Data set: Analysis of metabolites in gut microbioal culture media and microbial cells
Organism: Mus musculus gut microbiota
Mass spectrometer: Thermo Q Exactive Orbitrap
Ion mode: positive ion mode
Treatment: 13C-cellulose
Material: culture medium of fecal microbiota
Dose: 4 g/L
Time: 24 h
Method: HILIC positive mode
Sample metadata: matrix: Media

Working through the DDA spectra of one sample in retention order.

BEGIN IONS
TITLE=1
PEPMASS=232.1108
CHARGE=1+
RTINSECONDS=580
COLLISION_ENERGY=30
70.066 9 C4H8N+
72.081 100 C4H10N+
73.085 4
84.081 94 C5H10N+
85.085 4
88.022 13 C3H6NS+
100.076 15 C5H10NO+
101.060 8 C5H9O2+
101.108 16 C5H13N2+
102.083 11
113.071 15 C5H9N2O+
132.011 7 C4H6NO2S+
161.038 5 C5H9N2O2S+
213.123 5
215.085 53 C9H15N2O2S+
216.088 6
230.186 5
232.111 24 C9H18N3O2S+ (precursor)
END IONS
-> Likely formula C9H17N3O2S ([M+H]+, ion C9H18N3O2S+).

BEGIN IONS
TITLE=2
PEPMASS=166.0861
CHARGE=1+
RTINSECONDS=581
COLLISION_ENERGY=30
74.024 4
120.081 100 C8H10N+ phenylalanine immonium
121.084 9
123.044 4
131.049 3
137.107 3
148.112 3
149.060 2
166.086 7 C9H12NO2+ (precursor)
END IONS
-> Best structure, with high confidence: Phenylalanine, NC(Cc1ccccc1)C(=O)O (C9H11NO2, [M+H]+).
Candidates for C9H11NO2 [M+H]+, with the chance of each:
- Phenylalanine, NC(Cc1ccccc1)C(=O)O 0.91
- something else 0.09

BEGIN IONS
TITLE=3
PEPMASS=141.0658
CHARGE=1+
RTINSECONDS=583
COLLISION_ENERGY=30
55.055 23 C4H7+
56.050 10 C3H6N+
59.050 6 C3H7O+
81.045 3
83.050 14 C5H7O+
100.076 31
101.060 100 C5H9O2+
123.055 23 C6H7N2O+
139.123 2
141.066 7 C6H9N2O2+ (precursor)
END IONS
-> Likely formula C6H8N2O2 ([M+H]+, ion C6H9N2O2+).

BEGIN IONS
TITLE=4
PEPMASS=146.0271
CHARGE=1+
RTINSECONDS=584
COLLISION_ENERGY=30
58.066 5 C3H8N+
58.996 8 C2H3S+
72.082 65
75.092 7
84.081 4
86.990 14 C3H3OS+
98.097 10
100.022 100 C4H6NS+
100.076 5
101.025 4
101.060 7
105.001 31 C3H5O2S+
112.112 16
126.091 8
129.139 15
144.102 5
144.124 7
146.027 65 C5H8NO2S+ (precursor)
END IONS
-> The ion is C5H8NO2S+. Likely class: Carboxylic acids and derivatives.

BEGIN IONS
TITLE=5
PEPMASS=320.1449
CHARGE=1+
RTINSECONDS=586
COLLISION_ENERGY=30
70.066 94 C4H8N+
84.081 16 C5H10N+
116.071 11 C5H10NO2+
118.086 9 C5H12NO2+
129.102 16 C6H13N2O+
130.086 8 C6H12NO2+
147.113 11 C6H15N2O2+
159.076 43 C6H11N2O3+
162.076 10 C6H12NO4+
211.108 8 C10H15N2O3+
238.118 14 C11H16N3O3+
239.102 22 C11H15N2O4+
256.129 24 C11H18N3O4+
257.113 20 C11H17N2O5+
274.139 100 C11H20N3O5+
275.143 14
302.134 20 C12H20N3O6+
320.145 26 C12H22N3O7+ (precursor)
END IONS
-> Likely formula C12H21N3O7 ([M+H]+, ion C12H22N3O7+). Likely class: Carboxylic acids and derivatives.
